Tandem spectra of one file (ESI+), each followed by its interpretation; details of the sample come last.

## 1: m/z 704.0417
644.011 = 100 C18H18ClF3NO19+ (loss of CH4N2O)
602.023 = 31
645.011 = 18
582.033 = 6
685.973 = 5
398.425 = 5
Annotation: Level 4: C19H21ClF3N3O20 | [M+H]+. Observed at 5 s.

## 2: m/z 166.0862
120.081 = 100 C8H10N+ phenylalanine immonium
103.054 = 62 C8H7+ (loss of CH5NO2)
121.083 = 14
104.057 = 4
Annotation: C9H11NO2, seen as [M+H]+; assigned to Phenylalanine, NC(Cc1ccccc1)C(=O)O. Likely class: Carboxylic acids and derivatives. Estimated probability 0.93. Observed at 31 s.
Possible structures for C9H11NO2 [M+H]+ (probability): Phenylalanine, NC(Cc1ccccc1)C(=O)O (0.93) | something else (0.07)

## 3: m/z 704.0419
644.012 = 100 C18H18ClF3NO19+ (loss of CH4N2O)
602.017 = 28 C14H18ClFN3O20+ (loss of C5H4F2)
645.020 = 12 C18H19ClF3NO19+•
622.022 = 7 C14H19ClF2N3O20+ (loss of C5H3F)
685.987 = 7
455.989 = 5
249.003 = 5
120.989 = 5 C4F3O+
Annotation: Level 4: C19H21ClF3N3O20 | [M+H]+. Observed at 71 s.

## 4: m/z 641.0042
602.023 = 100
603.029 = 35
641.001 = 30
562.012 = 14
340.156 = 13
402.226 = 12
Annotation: No confident match or formula. Observed at 133 s.

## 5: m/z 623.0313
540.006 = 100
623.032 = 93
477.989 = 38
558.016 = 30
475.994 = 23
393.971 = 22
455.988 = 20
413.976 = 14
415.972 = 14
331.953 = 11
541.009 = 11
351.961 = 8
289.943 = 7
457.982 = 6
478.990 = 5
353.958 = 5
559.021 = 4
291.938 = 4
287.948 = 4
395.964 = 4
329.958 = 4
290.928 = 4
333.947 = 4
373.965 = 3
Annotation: Unassigned. Observed at 195 s.

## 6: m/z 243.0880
172.087 = 100 C10H10N3+ (loss of C2HNO2)
216.077 = 89 C11H10N3O2+ (loss of HCN)
243.088 = 65 C12H11N4O2+ precursor
198.066 = 59 C11H8N3O+ (loss of CH3NO)
170.070 = 16
200.082 = 15 C11H10N3O+ (loss of HNCO)
173.090 = 13
145.075 = 10 C9H9N2+ (loss of C3H2N2O2)
217.079 = 9
157.066 = 6
199.069 = 5
197.083 = 4 C11H9N4+ (loss of CH2O2)
225.072 = 4
130.068 = 3
201.087 = 3
Annotation: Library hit: lumichrome; C12H10N4O2; [M+H]+; c1(C)cc2nc3c(O)nc(O)nc3nc2cc1C. Observed at 201 s.

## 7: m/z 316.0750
191.033 = 100 C8H5N3O3+•
159.043 = 81 C8H5N3O+•
191.070 = 60 C11H11O3+ (loss of C4H3N3S)
223.060 = 57
284.048 = 47 C14H10N3O2S+ (loss of CH4O)
207.010 = 29 C8H5N3O2S+•
316.075 = 17 C15H14N3O3S+ precursor
239.038 = 17
160.045 = 16
192.071 = 15
285.054 = 10
175.037 = 8
266.041 = 8
267.042 = 8
192.044 = 7
224.062 = 6
255.118 = 4
135.047 = 4
207.060 = 3
255.218 = 3
157.076 = 3
282.036 = 3
283.130 = 3
205.053 = 3
131.049 = 3 C9H7O+ (loss of C6H7N3O2S)
179.018 = 3
191.005 = 3
Annotation: C15H13N3O3S, seen as [M+H]+. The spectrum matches Oxfendazole, COC(=O)Nc1nc2cc([S+]([O-])c3ccccc3)ccc2[nH]1 (MSI level 2). Observed at 209 s.

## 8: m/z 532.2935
335.236 = 100 C24H31O+ (loss of C2H15NO7S)
460.251 = 35 C26H38NO4S+ (loss of H8O4)
208.065 = 33 C7H14NO4S+
227.143 = 28 C16H19O+
126.022 = 28 C2H8NO3S+
478.260 = 27
317.225 = 26 C24H29+
353.249 = 22
336.241 = 22
253.159 = 19 C18H21O+
211.149 = 16 C16H19+
199.148 = 13 C15H19+
461.254 = 11
209.132 = 11 C16H17+
235.147 = 10
479.265 = 9
225.162 = 9
197.133 = 9 C15H17+
352.158 = 7
228.144 = 7
354.251 = 6
225.126 = 6 C16H17O+
183.116 = 6 C14H15+
267.175 = 6 C19H23O+
318.227 = 6
185.133 = 6 C14H17+
229.158 = 6
157.103 = 5
Annotation: C26H46NO8S+; most likely C26H45NO8S as [M+H]+. No structure assigned. Estimated probability 0.98. Observed at 214 s.
Possible structures for C26H45NO8S [M+H]+ (probability): CC(CCC(=O)NCCS(=O)(=O)O)C1CCC2(O)C3C(O)CC4CC(O)CC(O)C4(C)C3CCC12C (0.04) | CC(CCC(=O)NCCS(=O)(=O)O)C1CCC2C3C(O)C(O)C4CC(O)CCC4(C)C3CC(O)C12C (in silico) (0.03) | CC(CCC(=O)NCCS(=O)(=O)O)C1CCC2C3C(O)CC4CC(O)CC(O)C4(C)C3CC(O)C12C (in silico) (0.03) | something else (0.90)

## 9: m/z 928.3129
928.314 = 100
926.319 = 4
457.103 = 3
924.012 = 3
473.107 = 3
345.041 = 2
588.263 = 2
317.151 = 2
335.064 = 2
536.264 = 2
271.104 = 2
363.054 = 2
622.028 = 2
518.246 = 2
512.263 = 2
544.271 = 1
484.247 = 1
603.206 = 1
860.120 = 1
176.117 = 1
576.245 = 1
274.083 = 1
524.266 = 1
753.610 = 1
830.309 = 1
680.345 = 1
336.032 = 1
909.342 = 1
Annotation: No annotation. Observed at 214 s.

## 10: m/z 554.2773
148.004 = 100
429.259 = 35
482.230 = 25 C23H39NaO7S+•
500.243 = 22
411.250 = 17
518.258 = 15
375.226 = 15
393.238 = 15
536.264 = 14 C26H43NNaO7S+ (loss of H2O)
412.249 = 9
483.241 = 8 C25H39O7S+ (loss of CH6NNaO)
501.244 = 8
230.049 = 7 C9H12NO4S+
150.000 = 7
537.269 = 7
357.219 = 7
430.263 = 6
394.239 = 6
447.280 = 6
241.156 = 6 C15H22NaO+
554.271 = 6 C26H45NNaO8S+ precursor
353.241 = 5
376.231 = 5
519.260 = 5
502.251 = 5
335.236 = 4 C24H31O+
520.260 = 4
356.235 = 4
Annotation: C26H45NNaO8S+; most likely C26H45NO8S as [M+Na]+. No structure assigned. Likely class: Steroids and steroid derivatives. Estimated probability 0.93. Observed at 215 s.
Possible structures for C26H45NO8S [M+Na]+ (probability): CC(CCC(=O)NCCS(=O)(=O)O)C1CCC2C3C(O)C(O)C4CC(O)CCC4(C)C3CC(O)C12C (in silico) (0.08) | CC(CCC(=O)NCCS(=O)(=O)O)C1CCC2C3C(O)CC4C(O)C(O)CCC4(C)C3CC(O)C12C (0.04) | something else (0.88)

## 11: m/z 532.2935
335.237 = 100 C24H31O+ (loss of C2H15NO7S)
227.142 = 44 C16H19O+
208.063 = 39 C7H14NO4S+
317.225 = 37
253.159 = 32 C18H21O+
460.249 = 30 C23H40O7S+•
336.241 = 25
126.022 = 25 C2H8NO3S+
478.260 = 23 C26H40NO5S+ (loss of 3 H2O)
199.148 = 22 C15H19+
353.247 = 22 C24H33O2+ (loss of C2H13NO6S)
211.146 = 19
235.149 = 17 C18H19+
209.132 = 15 C16H17+
225.127 = 14 C16H17O+
323.240 = 14 C20H35OS+
307.243 = 14
197.132 = 13 C15H17+
215.146 = 13 C12H23OS+
261.164 = 12 C20H21+
267.170 = 12
351.228 = 11
183.116 = 10 C14H15+
251.181 = 10
213.163 = 10
225.166 = 10 C14H25S+
479.267 = 9
155.084 = 9
Annotation: C26H46NO8S+; most likely C26H45NO8S as [M+H]+. No structure assigned. Estimated probability 0.94. Observed at 215 s.
Possible structures for C26H45NO8S [M+H]+ (probability): CC(CCC(=O)NCCS(=O)(=O)O)C1CCC2(O)C3C(O)CC4CC(O)CC(O)C4(C)C3CCC12C (0.04) | CC(CCC(=O)NCCS(=O)(=O)O)C1CCC2C3C(O)C(O)C4CC(O)CCC4(C)C3CC(O)C12C (in silico) (0.03) | CC(CCC(=O)NCCS(=O)(=O)O)C1CCC2C3C(O)CC4CC(O)CC(O)C4(C)C3CC(O)C12C (in silico) (0.03) | something else (0.90)

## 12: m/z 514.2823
335.237 = 100 C24H31O+ (loss of C2H13NO6S)
208.064 = 55 C7H14NO4S+
460.252 = 32 C26H38NO4S+ (loss of 3 H2O)
227.143 = 31 C16H19O+
126.022 = 29 C2H8NO3S+
353.247 = 29 C24H33O2+ (loss of C2H11NO5S)
317.227 = 28 C24H29+ (loss of C2H15NO7S)
336.240 = 24
478.262 = 21 C26H40NO5S+ (loss of 2 H2O)
337.252 = 19 C24H33O+ (loss of C2H11NO6S)
253.158 = 18 C18H21O+
209.132 = 17 C16H17+
199.148 = 15 C15H19+
235.148 = 14 C18H19+
211.149 = 11 C16H19+
213.163 = 9 C16H21+
462.262 = 8
225.164 = 8 C17H21+
223.149 = 8 C17H19+
197.132 = 7 C15H17+
461.253 = 7
318.230 = 7
479.267 = 7
352.156 = 6
241.158 = 6 C17H21O+
354.251 = 6
185.132 = 6 C14H17+
225.128 = 6 C16H17O+
Annotation: Ion formula C26H44NO7S+; adduct and structure open. Likely class: Steroids and steroid derivatives. Estimated probability 1.00. Observed at 232 s.

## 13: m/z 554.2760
429.260 = 100 C24H38NaO5+ (loss of C2H7NO3S)
148.003 = 89
411.251 = 56
447.271 = 39 C24H40NaO6+ (loss of C2H5NO2S)
335.235 = 38
482.233 = 33
393.240 = 31
430.265 = 28
500.243 = 25
552.230 = 23
518.252 = 22
460.250 = 20
336.241 = 18
534.220 = 17
536.265 = 17 C26H43NNaO7S+ (loss of H2O)
412.254 = 16
208.063 = 16
516.208 = 16
498.199 = 15
554.273 = 12 C26H45NNaO8S+ precursor
535.223 = 12
461.255 = 12
483.236 = 12
253.159 = 11
448.272 = 11
227.143 = 11 C16H19O+
375.227 = 9
519.259 = 9
Annotation: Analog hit: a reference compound | CC(CCC(=O)NCCS(=O)(=O)O)C1C(O)CC2C3C(O)CC4CC(O)CCC4(C)C3CCC21C | [M+Na]+ | delta +15.9949 | +O. Ion C26H45NNaO8S+, neutral C26H45NO8S. Treat the relationship as a lead only. Observed at 232 s.

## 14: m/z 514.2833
335.236 = 100 C24H31O+ (loss of C2H13NO6S)
353.247 = 41 C24H33O2+ (loss of C2H11NO5S)
227.143 = 30 C16H19O+
317.226 = 30 C24H29+ (loss of C2H15NO7S)
460.251 = 29 C26H38NO4S+ (loss of 3 H2O)
478.263 = 25 C26H40NO5S+ (loss of 2 H2O)
336.240 = 23
126.022 = 17 C2H8NO3S+
253.158 = 17 C18H21O+
208.063 = 17 C7H14NO4S+
235.148 = 13 C18H19+
199.147 = 12 C15H19+
209.133 = 11 C16H17+
354.251 = 10
307.242 = 9 C23H31+
318.230 = 8
461.254 = 8
225.164 = 8 C17H21+
496.274 = 8 C26H42NO6S+ (loss of H2O)
211.148 = 8 C16H19+
371.257 = 7 C24H35O3+ (loss of C2H9NO4S)
223.149 = 7 C17H19+
479.264 = 6
183.117 = 6 C14H15+
243.138 = 6 C16H19O2+
185.132 = 6 C14H17+
197.133 = 5 C15H17+
352.157 = 5 C18H26NO4S+ (loss of C8H18O3)
Annotation: Ion formula C26H44NO7S+; adduct and structure open. Estimated probability 1.00. Observed at 233 s.

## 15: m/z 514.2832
335.237 = 100 C24H31O+ (loss of C2H13NO6S)
353.247 = 60 C24H33O2+ (loss of C2H11NO5S)
227.143 = 31 C16H19O+
460.251 = 28 C26H38NO4S+ (loss of 3 H2O)
478.263 = 28 C26H40NO5S+ (loss of 2 H2O)
317.226 = 28 C24H29+ (loss of C2H15NO7S)
307.241 = 26 C23H31+
126.022 = 21 C2H8NO3S+
336.240 = 21
208.064 = 19 C7H14NO4S+
253.159 = 18 C18H21O+
243.138 = 17 C16H19O2+
354.251 = 16
235.147 = 15 C18H19+
199.148 = 14 C15H19+
209.133 = 12 C16H17+
211.147 = 10
197.133 = 10 C15H17+
225.164 = 9 C17H21+
461.254 = 9
496.271 = 9 C26H42NO6S+ (loss of H2O)
245.154 = 9 C16H21O2+
213.163 = 9 C16H21+
371.260 = 8
157.101 = 8 C12H13+
479.265 = 8
271.167 = 8
318.229 = 8
Annotation: Ion formula C26H44NO7S+; adduct and structure open. Estimated probability 1.00. Observed at 234 s.

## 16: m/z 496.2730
208.063 = 100 C7H14NO4S+
335.239 = 95 C21H35OS+ (loss of C5H7NO5)
126.022 = 65 C2H8NO3S+
460.250 = 52 C26H38NO4S+ (loss of 2 H2O)
253.159 = 30 C18H21O+
211.148 = 29 C16H19+
157.100 = 26
209.133 = 23 C16H17+
336.239 = 23 C16H34NO6+ (loss of C10H8S)
317.224 = 20
183.116 = 19
227.144 = 19 C16H19O+
461.256 = 19
353.247 = 18 C24H33O2+ (loss of C2H9NO4S)
478.262 = 16 C26H40NO5S+ (loss of H2O)
462.266 = 15
235.148 = 14 C18H19+
199.147 = 14
185.133 = 12 C14H17+
267.175 = 12 C19H23O+
254.162 = 11
251.182 = 11 C16H27S+
143.086 = 11 C11H11+
225.163 = 11 C17H21+
213.164 = 10 C16H21+
133.100 = 10 C10H13+
159.117 = 10 C12H15+
195.121 = 10 C12H19S+
Annotation: Ion formula C26H42NO6S+; adduct and structure open. Likely class: Steroids and steroid derivatives. Estimated probability 1.00. Observed at 237 s.

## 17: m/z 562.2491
126.021 = 100 C2H8NO3S+
201.163 = 43 C15H21+
464.280 = 40
339.267 = 38 C24H35O+
321.258 = 32 C24H33+
208.063 = 31 C7H14NO4S+
159.116 = 30 C12H15+
161.134 = 24
149.132 = 22 C11H17+
175.149 = 22 C13H19+
133.102 = 22 C10H13+
147.116 = 22 C11H15+
213.166 = 21
189.165 = 19
215.178 = 18
185.132 = 18 C14H17+
211.148 = 16 C16H19+
145.101 = 16 C11H13+
187.148 = 16 C14H19+
340.273 = 15
177.126 = 14
199.148 = 14 C15H19+
229.155 = 13
257.189 = 13 C18H25O+
135.118 = 13
302.139 = 12 C17H20NO4+
163.148 = 12 C12H19+
189.125 = 12
Annotation: C26H44NO8S2+; most likely C26H45NO9S2 as [M+H-H2O]+. No structure assigned. Estimated probability 0.92. Observed at 238 s.
Possible structures for C26H45NO9S2 [M+H-H2O]+ (probability): Taurochenodeoxycholic acid 3-sulfate, CC(CCC(=O)NCCS(=O)(=O)O)C1CCC2C3C(O)CC4CC(OS(=O)(=O)O)CCC4(C)C3CCC12C (0.30) | Taurochenodeoxycholic acid 7-sulfate, CC(CCC(=O)NCCS(=O)(=O)O)C1CCC2C3C(OS(=O)(=O)O)CC4CC(O)CCC4(C)C3CCC12C (0.04) | something else (0.66)

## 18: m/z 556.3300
395.297 = 100 C24H43O2S+ (loss of C5H7NO5)
502.295 = 86 C26H46O7S+•
377.281 = 75
520.308 = 65 C29H46NO5S+ (loss of 2 H2O)
126.022 = 64 C2H8NO3S+
457.332 = 62 C29H45O4+ (loss of H5NO3S)
269.191 = 58
475.340 = 53
337.250 = 46
503.300 = 43
250.110 = 42 C10H20NO4S+
253.194 = 42 C19H25+
159.118 = 39 C12H15+
211.148 = 37 C16H19+
251.179 = 32 C19H23+
199.146 = 32
521.309 = 31
187.149 = 31 C14H19+
166.053 = 31 C5H12NO3S+
229.160 = 30 C16H21O+
161.132 = 29 C12H17+
243.172 = 28
145.098 = 27
249.166 = 27 C16H25S+
439.309 = 26
157.103 = 25
209.132 = 24 C16H17+
554.252 = 24
Annotation: Ion formula C29H50NO7S+; adduct and structure open. Estimated probability 1.00. Observed at 258 s.

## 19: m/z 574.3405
502.298 = 100 C29H44NO4S+ (loss of H8O4)
377.282 = 68
520.307 = 67 C29H46NO5S+ (loss of 3 H2O)
126.022 = 45 C2H8NO3S+
395.295 = 44 C27H39O2+ (loss of C2H13NO6S)
503.303 = 43
253.196 = 35 C19H25+
521.310 = 30
250.111 = 27 C10H20NO4S+
251.181 = 26
378.289 = 21
211.147 = 21
145.100 = 18 C11H13+
349.289 = 18 C26H37+
159.115 = 17
491.337 = 17 C29H47O6+ (loss of H5NO2S)
225.163 = 16
269.190 = 15 C19H25O+
396.299 = 14
209.134 = 14
173.132 = 12 C13H17+
239.178 = 12
295.205 = 11 C21H27O+
197.130 = 11
279.209 = 11
420.218 = 11
522.309 = 11
321.258 = 10
Annotation: C29H52NO8S+; most likely C29H51NO8S as [M+H]+. No structure assigned. Likely class: Steroids and steroid derivatives. Estimated probability 0.96. Observed at 260 s.

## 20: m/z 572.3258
500.283 = 100 C29H42NO4S+ (loss of H8O4)
518.294 = 68 C29H44NO5S+ (loss of 3 H2O)
319.241 = 57
251.180 = 53 C19H23+
126.022 = 48 C2H8NO3S+
236.059 = 33 C8H14NO5S+
501.284 = 33
520.305 = 22
347.273 = 22 C26H35+
519.296 = 22
295.240 = 21
393.278 = 18 C27H37O2+ (loss of C2H13NO6S)
253.194 = 18
375.268 = 18 C27H35O+ (loss of C2H15NO7S)
320.249 = 17
337.252 = 15
536.305 = 13 C29H46NO6S+ (loss of 2 H2O)
213.163 = 12 C16H21+
227.178 = 11
279.210 = 11 C21H27+
211.148 = 11 C16H19+
394.284 = 10
264.088 = 10
159.117 = 10 C12H15+
185.133 = 10 C14H17+
502.288 = 10
252.182 = 8
392.186 = 8
Annotation: Ion formula C29H50NO8S+; adduct and structure open. Estimated probability 0.98. Observed at 268 s.

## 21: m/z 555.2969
475.339 = 100 C27H48NaO5+ (loss of SO3)
457.328 = 51 C27H46NaO4+ (loss of H2O4S)
476.343 = 29
458.329 = 14
473.326 = 10
455.312 = 10
248.092 = 8
493.348 = 6
474.327 = 4
456.315 = 4
253.198 = 4
377.289 = 3
494.352 = 3
Annotation: C27H48NaO8S+; most likely C27H48O8S as [M+Na]+. No structure assigned. Estimated probability 0.96. Observed at 278 s.

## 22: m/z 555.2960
475.339 = 100 C27H48NaO5+ (loss of SO3)
476.344 = 30
457.327 = 30 C27H46NaO4+ (loss of H2O4S)
493.346 = 13
458.330 = 7
455.310 = 5
518.205 = 5
473.324 = 4 C27H46NaO5+ (loss of H2O3S)
494.352 = 4
439.320 = 4
477.345 = 3
Annotation: C27H48NaO8S+; most likely C27H48O8S as [M+Na]+. No structure assigned. Estimated probability 0.98. Observed at 279 s.

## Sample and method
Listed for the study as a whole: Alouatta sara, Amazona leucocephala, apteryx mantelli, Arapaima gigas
Acquired on: maXis
Method: positive ESI, C18, maXis qTOF
Material: gall bladder
Extract: methanol (100%)
Order: charadriiformes
Study: BileAcid - AnimalExtracts 88 positive
Tags: bile acid, animal extract
Repository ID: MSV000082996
